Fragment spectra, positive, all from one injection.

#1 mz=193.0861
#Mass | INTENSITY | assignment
95.0491 | 1909 | C6H7O+ (loss of C5H6O2)
105.0699 | 5234 | C8H9+ (loss of C3H4O3)
106.0733 | 487 | 
110.0601 | 4753 | 
115.0543 | 858 | C9H7+ (loss of C2H6O3)
122.0600 | 490 | 
133.0648 | 6782 | C9H9O+ (loss of C2H4O2)
133.1012 | 477 | 
134.0681 | 822 | 
135.0440 | 6812 | C8H7O2+ (loss of C3H6O)
138.0549 | 619 | 
149.0473 | 1354 | 
151.0264 | 617 | 
161.0598 | 10000 | C10H9O2+ (loss of CH4O)
162.0630 | 1414 | 
166.0499 | 5752 | 
177.0550 | 518 | C10H9O3+ (loss of CH4)
193.0860 | 1035 | precursor
Interpretation: Ion formula C11H13O3+; adduct and structure open. Class: Phenols. Elutes at 139 s.

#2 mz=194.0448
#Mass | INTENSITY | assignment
95.0366 | 625 | 
95.0491 | 2362 | C6H7O+ (loss of C3HNO3)
110.0600 | 5947 | C6H8NO+ (loss of C3O3)
111.0633 | 446 | 
122.0600 | 759 | C7H8NO+ (loss of C2O3)
123.0440 | 606 | C7H7O2+ (loss of C2HNO2)
133.0647 | 448 | 
135.0439 | 2239 | C8H7O2+ (loss of CHNO2)
138.0549 | 740 | C7H8NO2+ (loss of C2O2)
149.0471 | 1735 | C8H7NO2+•
150.0551 | 476 | C8H8NO2+ (loss of CO2)
151.0264 | 792 | C7H5NO3+•
153.0546 | 883 | 
161.0596 | 574 | 
166.0499 | 6890 | C8H8NO3+ (loss of CO)
167.0536 | 799 | 
178.0496 | 708 | 
194.0447 | 10000 | precursor
Interpretation: Ion formula C9H8NO4+; adduct and structure open. Possibly formed in the source. Elutes at 109 s.

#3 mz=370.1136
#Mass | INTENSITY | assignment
85.0285 | 1355 | C4H5O2+
97.0285 | 485 | C5H5O2+
121.0284 | 322 | 
127.0390 | 426 | C6H7O3+
162.0551 | 10000 | C9H8NO2+
163.0586 | 1159 | 
190.0499 | 3306 | C10H8NO3+ (loss of C6H12O6)
191.0534 | 371 | 
204.0687 | 410 | 
208.0606 | 4146 | C10H10NO4+ (loss of C6H10O5)
209.0638 | 520 | 
Interpretation: Ion C16H20NO9+, likely [M+H]+ of C16H19NO9; structure open. Class: Indoles and derivatives. Elutes at 93 s.
Structure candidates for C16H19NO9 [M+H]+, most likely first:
  15% 7-hydroxy-2-oxindole-3-acetic acid beta-glucoside, O=C(O)CC1C(=O)Nc2c(OC3OC(CO)C(O)C(O)C3O)cccc21
  85% not listed

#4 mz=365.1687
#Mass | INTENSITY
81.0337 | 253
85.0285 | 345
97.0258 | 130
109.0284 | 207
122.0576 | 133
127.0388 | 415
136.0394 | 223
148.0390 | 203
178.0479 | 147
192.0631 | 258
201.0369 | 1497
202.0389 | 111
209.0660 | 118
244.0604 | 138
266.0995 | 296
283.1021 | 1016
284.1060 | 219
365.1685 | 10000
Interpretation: Unassigned. Elutes at 137 s.

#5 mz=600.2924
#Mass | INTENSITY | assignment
102.0924 | 792 | C5H12NO+
119.0503 | 497 | C8H7O+
147.0440 | 10000 | C9H7O2+
148.0473 | 833 | 
203.1205 | 527 | 
204.1019 | 5146 | C12H14NO2+
205.1055 | 793 | 
218.1175 | 545 | C13H16NO2+
274.1907 | 720 | C16H24N3O+
282.1458 | 538 | C13H20N3O4+
292.2015 | 841 | C16H26N3O2+
399.2315 | 317 | 
437.2373 | 347 | 
438.2377 | 579 | C25H32N3O4+ (loss of C6H10O5)
454.2541 | 1206 | C22H36N3O7+ (loss of C9H6O2)
583.2651 | 606 | C31H39N2O9+ (loss of NH3)
584.2787 | 328 | 
600.2919 | 5439 | precursor
Interpretation: Ion C31H42N3O9+, likely [M+H]+ of C31H41N3O9; structure open. Class: Organooxygen compounds. Elutes at 131 s.

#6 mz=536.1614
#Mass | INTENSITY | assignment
85.0285 | 2590 | C4H5O2+
97.0285 | 601 | C5H5O2+
109.0285 | 327 | 
110.0601 | 514 | C6H8NO+
122.0599 | 365 | 
123.0441 | 443 | C7H7O2+
127.0390 | 1006 | C6H7O3+
138.0548 | 377 | 
145.0495 | 1501 | C6H9O4+
166.0499 | 7998 | C8H8NO3+
167.0536 | 693 | 
177.0547 | 461 | C10H9O3+
178.0492 | 468 | C9H8NO3+
194.0448 | 10000 | C9H8NO4+
195.0482 | 1111 | 
212.0554 | 1899 | C9H10NO5+
447.3474 | 360 | 
Interpretation: Ion C21H30NO15+, likely [M+H]+ of C21H29NO15; structure open. Class: Benzoxazines. Elutes at 119 s.
Structure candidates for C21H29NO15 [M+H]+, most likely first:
  14% DIBOA dihexose, COc1ccc2c(c1)OC(OC1OC(CO)C(O)C(OC3OC(CO)C(O)C(O)C3O)C1O)C(=O)N2O
  4% COc1ccc2c(c1)OC(OC1OC(CO)C(OC3OC(CO)C(O)C(O)C3O)C(O)C1O)C(=O)N2O (in silico)
  82% not listed

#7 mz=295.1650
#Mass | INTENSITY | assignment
107.0492 | 363 | 
119.0491 | 486 | C8H7O+ (loss of C7H16N2O3)
136.0757 | 5088 | C8H10NO+ (loss of C7H13NO3)
137.0597 | 1404 | C8H9O2+ (loss of C7H14N2O2)
137.0791 | 468 | 
147.0440 | 589 | C9H7O2+ (loss of C6H16N2O2)
150.0774 | 500 | 
179.0702 | 5288 | C10H11O3+ (loss of C5H12N2O)
180.0735 | 598 | 
196.0968 | 10000 | C10H14NO3+ (loss of C5H9NO)
197.1003 | 1255 | 
235.1442 | 404 | C13H19N2O2+ (loss of C2H4O2)
295.1685 | 1154 | precursor
Interpretation: Ion C15H23N2O4+, likely [M+H]+ of C15H22N2O4; structure open. Class: Carboxylic acids and derivatives. Elutes at 115 s.
Structure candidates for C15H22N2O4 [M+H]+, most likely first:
  18% COC(=O)C(Cc1ccc(O)cc1)NC(=O)C(N)C(C)C
  82% not listed

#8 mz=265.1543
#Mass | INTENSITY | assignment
89.1073 | 399 | C4H13N2+ (loss of C10H8O3)
120.0806 | 1166 | 
145.0284 | 1676 | C9H5O2+ (loss of C5H16N2O)
166.0861 | 1577 | 
177.0546 | 10000 | C10H9O3+ (loss of C4H12N2)
178.0580 | 1317 | 
248.1281 | 854 | C14H18NO3+ (loss of NH3)
265.1543 | 2219 | precursor
Interpretation: C14H20N2O3, [M+H]+: Feruloylputrescine or an isomer (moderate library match). C(CCN)CNC(=O)C=Cc1ccc(O)c(OC)c1. Belongs to Phenylpropanoids and polyketides / Cinnamic acids and derivatives. Elutes at 104 s.

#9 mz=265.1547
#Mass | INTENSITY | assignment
89.1074 | 447 | C4H13N2+ (loss of C10H8O3)
145.0285 | 2075 | C9H5O2+ (loss of C5H16N2O)
177.0547 | 10000 | C10H9O3+ feruloyl acylium
178.0580 | 1346 | 
248.1281 | 763 | C14H18NO3+ (loss of NH3)
265.1544 | 1425 | precursor
Interpretation: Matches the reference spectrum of Feruloylputrescine. Formula C14H20N2O3, ion [M+H]+, structure COc1cc(C=CC(=O)NCCCCN)ccc1O. Belongs to Cinnamic acids and derivatives. Elutes at 99 s.

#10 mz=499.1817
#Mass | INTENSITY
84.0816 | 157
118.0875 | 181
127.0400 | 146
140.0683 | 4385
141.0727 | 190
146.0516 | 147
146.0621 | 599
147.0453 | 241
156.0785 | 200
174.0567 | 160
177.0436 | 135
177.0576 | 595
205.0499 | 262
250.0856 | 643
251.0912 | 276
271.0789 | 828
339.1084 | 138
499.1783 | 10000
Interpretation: Not annotated. Elutes at 92 s.

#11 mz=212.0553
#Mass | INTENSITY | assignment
95.0491 | 2074 | C6H7O+ (loss of C3H3NO4)
110.0600 | 3445 | C6H8NO+ (loss of C3H2O4)
122.0600 | 1141 | C7H8NO+ (loss of C2H2O4)
123.0440 | 1344 | C7H7O2+ (loss of C2H3NO3)
138.0549 | 1343 | C7H8NO2+ (loss of C2H2O3)
149.0471 | 471 | 
151.0264 | 670 | 
166.0499 | 10000 | C8H8NO3+ (loss of CH2O2)
167.0533 | 1127 | 
167.0701 | 401 | 
194.0448 | 7021 | C9H8NO4+ (loss of H2O)
195.0483 | 965 | 
Interpretation: Ion formula C9H10NO5+; adduct and structure open. Class: Benzoxazines. Elutes at 124 s.

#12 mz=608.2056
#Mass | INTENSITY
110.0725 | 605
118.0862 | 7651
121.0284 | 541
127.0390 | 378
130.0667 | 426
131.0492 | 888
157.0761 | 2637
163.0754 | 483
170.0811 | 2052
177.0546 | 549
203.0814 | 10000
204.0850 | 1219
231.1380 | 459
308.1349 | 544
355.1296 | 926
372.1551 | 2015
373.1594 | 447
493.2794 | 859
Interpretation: Unknown. Elutes at 133 s.

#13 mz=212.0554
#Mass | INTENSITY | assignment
95.0490 | 2094 | C6H7O+ (loss of C3H3NO4)
110.0599 | 3711 | C6H8NO+ (loss of C3H2O4)
122.0598 | 1232 | C7H8NO+ (loss of C2H2O4)
123.0438 | 1350 | C7H7O2+ (loss of C2H3NO3)
138.0547 | 1384 | C7H8NO2+ (loss of C2H2O3)
149.0470 | 570 | 
151.0262 | 816 | 
166.0496 | 10000 | C8H8NO3+ (loss of CH2O2)
167.0532 | 1144 | 
194.0444 | 7104 | C9H8NO4+ (loss of H2O)
195.0479 | 986 | 
Interpretation: Ion formula C9H10NO5+; adduct and structure open. Class: Benzoxazines. Elutes at 118 s.

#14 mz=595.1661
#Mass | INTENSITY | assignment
118.0863 | 5928 | 
121.0298 | 3037 | 
151.0393 | 3557 | C8H7O3+
175.0392 | 3064 | C10H7O3+
181.0499 | 2976 | C9H9O4+
207.0652 | 10000 | C11H11O4+
233.0850 | 2900 | 
325.0715 | 4041 | C18H13O6+
337.0702 | 3733 | C19H13O6+
355.0810 | 5615 | C19H15O7+
367.0810 | 3669 | C20H15O7+
379.0888 | 3635 | C14H19O12+
409.0920 | 8545 | 
410.0948 | 2786 | 
427.1005 | 3201 | C22H19O9+ (loss of C5H12O6)
439.1023 | 3213 | 
499.1221 | 2861 | C25H23O11+ (loss of C2H8O4)
541.1437 | 2642 | 
Interpretation: Ion formula C27H31O15+; adduct and structure open. Elutes at 139 s.

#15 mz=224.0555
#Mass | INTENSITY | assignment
95.0492 | 1005 | C6H7O+ (loss of C4H3NO4)
110.0601 | 1821 | C6H8NO+ (loss of C4H2O4)
123.0441 | 1652 | C7H7O2+ (loss of C3H3NO3)
125.0596 | 1075 | C7H9O2+ (loss of C3HNO3)
137.0472 | 3506 | C7H7NO2+•
138.0552 | 3225 | C7H8NO2+ (loss of C3H2O3)
147.0804 | 3625 | 
158.9964 | 1682 | 
166.0136 | 1895 | C7H4NO4+ (loss of C3H6O)
166.0499 | 6475 | C8H8NO3+ (loss of C2H2O2)
175.0390 | 1075 | 
177.0069 | 1204 | 
179.0576 | 3940 | C9H9NO3+•
180.0291 | 1133 | C8H6NO4+ (loss of C2H4O)
181.0368 | 1381 | C8H7NO4+•
196.0605 | 6763 | C9H10NO4+ (loss of CO)
207.0664 | 1077 | 
224.0555 | 10000 | precursor
Interpretation: Best ion formula, uncertain: C10H10NO5+. Elutes at 126 s.

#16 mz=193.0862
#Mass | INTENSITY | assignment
103.0542 | 302 | 
105.0700 | 4846 | C8H9+ (loss of C3H4O3)
106.0733 | 486 | 
115.0543 | 797 | C9H7+ (loss of C2H6O3)
133.0648 | 6699 | C9H9O+ (loss of C2H4O2)
134.0681 | 817 | 
135.0441 | 3271 | C8H7O2+ (loss of C3H6O)
143.0605 | 354 | 
161.0599 | 10000 | C10H9O2+ (loss of CH4O)
162.0632 | 1454 | 
193.0860 | 1053 | precursor
Interpretation: Ion formula C11H13O3+; adduct and structure open. Class: Phenols. Elutes at 93 s.

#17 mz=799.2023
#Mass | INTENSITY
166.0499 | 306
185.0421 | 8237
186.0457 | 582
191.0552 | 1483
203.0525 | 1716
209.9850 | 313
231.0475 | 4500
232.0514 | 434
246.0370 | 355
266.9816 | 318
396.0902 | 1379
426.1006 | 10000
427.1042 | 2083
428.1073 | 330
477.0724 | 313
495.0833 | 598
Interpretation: No annotation. Elutes at 121 s.

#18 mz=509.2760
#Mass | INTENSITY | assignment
84.0810 | 647 | C5H10N+
98.0965 | 1244 | C6H12N+
100.0757 | 860 | C5H10NO+
112.1121 | 1660 | C7H14N+
129.1386 | 1381 | C7H17N2+
155.1179 | 2842 | C8H15N2O+
161.0236 | 537 | C9H5O3+
212.1756 | 517 | C11H22N3O+
214.1913 | 487 | C11H24N3O+
229.2024 | 1135 | C11H25N4O+
267.0646 | 994 | 
281.0804 | 2390 | C17H13O4+
282.0836 | 497 | 
364.1159 | 522 | C21H18NO5+ (loss of C7H19N3)
435.1912 | 490 | C25H27N2O5+ (loss of C3H10N2)
466.2319 | 550 | C26H32N3O5+ (loss of C2H5N)
480.2483 | 715 | C27H34N3O5+ (loss of CH3N)
509.2756 | 10000 | precursor
Interpretation: Ion C28H37N4O5+, likely [M+H]+ of C28H36N4O5; structure open. Elutes at 103 s.

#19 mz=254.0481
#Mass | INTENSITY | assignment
132.0443 | 357 | 
133.0522 | 2803 | C8H7NO+•
162.0372 | 502 | C9H8NS+ (loss of C2H4O4)
163.0390 | 618 | C9H7O3+ (loss of C2H5NOS)
164.0164 | 10000 | C8H6NOS+ (loss of C3H6O3)
165.0199 | 1012 | 
166.0121 | 307 | 
190.0320 | 2888 | C10H8NOS+ (loss of CH2O2 + H2O)
191.0354 | 413 | 
208.0429 | 757 | C10H10NO2S+ (loss of CH2O2)
226.0531 | 324 | 
254.0478 | 3618 | precursor
Interpretation: Ion C11H12NO4S+, likely [M+H]+ of C11H11NO4S; structure open. Class: Indoles and derivatives. Elutes at 113 s.

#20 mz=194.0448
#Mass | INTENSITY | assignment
95.0491 | 2393 | C6H7O+ (loss of C3HNO3)
105.0699 | 1117 | 
110.0600 | 6455 | C6H8NO+ (loss of C3O3)
122.0600 | 965 | C7H8NO+ (loss of C2O3)
133.0647 | 1243 | 
133.1011 | 1396 | 
135.0439 | 1515 | C8H7O2+ (loss of CHNO2)
138.0549 | 1071 | C7H8NO2+ (loss of C2O2)
145.0284 | 2888 | 
149.0474 | 1726 | C8H7NO2+•
150.0550 | 2228 | C8H8NO2+ (loss of CO2)
151.0264 | 768 | 
161.0597 | 1879 | 
166.0499 | 9282 | C8H8NO3+ (loss of CO)
167.0535 | 922 | 
177.0546 | 4465 | 
178.0495 | 2910 | 
194.0447 | 10000 | precursor
Interpretation: Ion formula C9H8NO4+; adduct and structure open. Elutes at 123 s.
Structure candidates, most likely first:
  30% DIMBOA, COc1ccc2c(c1)OC(O)C(=O)N2O as [M+H-H2O]+
  3% 6-methoxy-2-oxo-1,3-benzoxazole-3-carbaldehyde, COc1ccc2c(c1)oc(=O)n2C=O as [M+H]+
  67% not listed

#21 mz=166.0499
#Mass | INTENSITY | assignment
84.9598 | 432 | 
95.0491 | 1120 | C6H7O+ (loss of C2HNO2)
96.0524 | 105 | 
107.0365 | 52 | 
110.0600 | 565 | C6H8NO+ (loss of C2O2)
122.0600 | 1046 | C7H8NO+ (loss of CO2)
123.0440 | 1323 | C7H7O2+ (loss of HNCO)
124.0472 | 120 | 
138.0549 | 330 | C7H8NO2+ (loss of CO)
141.0546 | 237 | 
151.0264 | 296 | C7H5NO3+•
166.0499 | 10000 | precursor
Interpretation: Tentative: Coixol (C8H7NO3, [M+H]+), COc1ccc2[nH]c(=O)oc2c1, or a close isomer. Class: Organoheterocyclic compounds > Benzoxazoles. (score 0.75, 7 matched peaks) May be an in-source fragment of scan 20. Elutes at 119 s.

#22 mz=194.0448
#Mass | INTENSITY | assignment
95.0365 | 645 | 
95.0491 | 2600 | C6H7O+ (loss of C3HNO3)
105.0698 | 2229 | 
110.0600 | 6509 | C6H8NO+ (loss of C3O3)
122.0599 | 1074 | C7H8NO+ (loss of C2O3)
123.0439 | 652 | C7H7O2+ (loss of C2HNO2)
133.0647 | 2803 | 
134.0680 | 577 | 
138.0549 | 772 | C7H8NO2+ (loss of C2O2)
149.0471 | 1982 | C8H7NO2+•
150.0549 | 3792 | C8H8NO2+ (loss of CO2)
151.0263 | 880 | C7H5NO3+•
161.0597 | 4148 | 
162.0630 | 992 | 
166.0498 | 8135 | C8H8NO3+ (loss of CO)
167.0534 | 891 | 
178.0497 | 5537 | 
194.0446 | 10000 | precursor
Interpretation: Ion formula C9H8NO4+; adduct and structure open. Possibly formed in the source. Elutes at 117 s.

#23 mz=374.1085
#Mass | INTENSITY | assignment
85.0285 | 540 | C4H5O2+
86.0966 | 682 | 
95.0492 | 590 | C6H7O+
109.0287 | 478 | 
110.0601 | 970 | C6H8NO+
122.0599 | 400 | C7H8NO+
123.0441 | 624 | 
138.0550 | 594 | C7H8NO2+
166.0499 | 10000 | C8H8NO3+
167.0534 | 1208 | 
194.0448 | 9873 | C9H8NO4+ (loss of C6H12O6)
195.0484 | 1224 | 
212.0552 | 826 | C9H10NO5+ (loss of C6H10O5)
329.1117 | 328 | 
Interpretation: C15H19NO10, [M+H]+: DIMBOA + O-Hex or an isomer (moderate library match). COc1ccc2c(c1)OC(OC1OC(CO)C(O)C(O)C1O)C(=O)N2O. Belongs to Organooxygen compounds. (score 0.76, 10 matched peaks). Elutes at 110 s.

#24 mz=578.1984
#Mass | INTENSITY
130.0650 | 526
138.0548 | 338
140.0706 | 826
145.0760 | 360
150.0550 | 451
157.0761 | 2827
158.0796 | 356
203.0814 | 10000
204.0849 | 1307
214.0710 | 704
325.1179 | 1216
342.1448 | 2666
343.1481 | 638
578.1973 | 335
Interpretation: Unknown. Elutes at 124 s.

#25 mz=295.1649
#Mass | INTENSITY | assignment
86.0965 | 478 | C5H12N+
91.0542 | 482 | C7H7+
107.0492 | 427 | 
119.0491 | 613 | C8H7O+ (loss of C7H16N2O3)
120.0808 | 1636 | C8H10N+ (loss of C7H13NO4)
121.0837 | 317 | 
132.1016 | 300 | C6H14NO2+ (loss of C9H9NO2)
134.0598 | 391 | 
136.0757 | 10000 | C8H10NO+ (loss of C7H13NO3)
137.0791 | 1065 | 
147.0439 | 315 | 
164.0165 | 791 | 
177.1023 | 1230 | C10H13N2O+ (loss of C5H10O3)
232.9283 | 834 | 
235.1438 | 1099 | 
250.9377 | 465 | 
254.0478 | 640 | 
295.1646 | 4858 | precursor
Interpretation: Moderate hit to H-Tyr-Leu-OH, CC(C)CC(NC(=O)C(N)Cc1ccc(O)cc1)C(=O)O; C15H22N2O4 as [M+H]+. The formula is firmer than the structure. Ambiguous: H-Tyr-Ile-OH (CCC(C)C(NC(=O)C(N)Cc1ccc(O)cc1)C(=O)O) fits too. Belongs to Carboxylic acids and derivatives. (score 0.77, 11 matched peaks). Elutes at 104 s.

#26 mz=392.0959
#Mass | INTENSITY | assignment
85.0293 | 300 | C4H5O2+
149.0235 | 6743 | C8H5O3+
150.0268 | 1085 | 
162.0573 | 327 | 
167.0341 | 846 | C8H7O4+
194.0476 | 343 | 
212.0584 | 456 | 
230.0426 | 1252 | C10H9NNaO4+ (loss of C6H10O5)
392.0954 | 10000 | precursor
Interpretation: Ion C16H19NNaO9+, likely [M+Na]+ of C16H19NO9; structure open. This ion alone may not settle the call. Elutes at 92 s.

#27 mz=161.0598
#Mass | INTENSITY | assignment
79.0544 | 933 | C6H7+ (loss of C4H2O2)
80.9453 | 500 | 
84.9598 | 1741 | 
102.9703 | 464 | 
103.0543 | 1131 | C8H7+ (loss of C2H2O2)
105.0699 | 10000 | C8H9+ (loss of C2O2)
106.0732 | 1065 | 
115.0543 | 1908 | C9H7+ (loss of CH2O2)
116.9662 | 1444 | 
118.0413 | 837 | 
131.0494 | 435 | C9H7O+ (loss of CH2O)
133.0648 | 6777 | C9H9O+ (loss of CO)
134.0682 | 872 | 
137.9869 | 516 | 
138.9858 | 609 | 
139.9822 | 3389 | 
143.0603 | 606 | 
161.0598 | 1943 | precursor
Interpretation: Ion formula C10H9O2+; adduct and structure open. Possibly formed in the source. Elutes at 102 s.

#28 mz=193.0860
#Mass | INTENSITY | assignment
105.0699 | 5039 | C8H9+ (loss of C3H4O3)
106.0732 | 526 | 
115.0543 | 876 | C9H7+ (loss of C2H6O3)
120.0444 | 377 | 
133.0648 | 6665 | C9H9O+ (loss of C2H4O2)
134.0681 | 768 | 
135.0440 | 1464 | C8H7O2+ (loss of C3H6O)
143.0604 | 390 | 
148.0393 | 667 | 
161.0598 | 10000 | C10H9O2+ (loss of CH4O)
162.0631 | 1403 | 
193.0859 | 957 | precursor
Interpretation: Ion formula C11H13O3+; adduct and structure open. Class: Phenols. Elutes at 100 s.

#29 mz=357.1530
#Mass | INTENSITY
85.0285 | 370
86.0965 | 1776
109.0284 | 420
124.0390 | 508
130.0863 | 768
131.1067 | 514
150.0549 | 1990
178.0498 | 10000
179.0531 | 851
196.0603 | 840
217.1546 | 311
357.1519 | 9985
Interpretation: Not annotated. Elutes at 107 s.

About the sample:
Sample origin: Zea mays with Bacillus subtilis
Acquired on: Q-Exactive
Preparation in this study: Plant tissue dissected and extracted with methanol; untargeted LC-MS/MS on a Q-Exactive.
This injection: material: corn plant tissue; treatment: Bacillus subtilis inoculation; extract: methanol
Title: Corn-Bacillus Interaction V
Keywords: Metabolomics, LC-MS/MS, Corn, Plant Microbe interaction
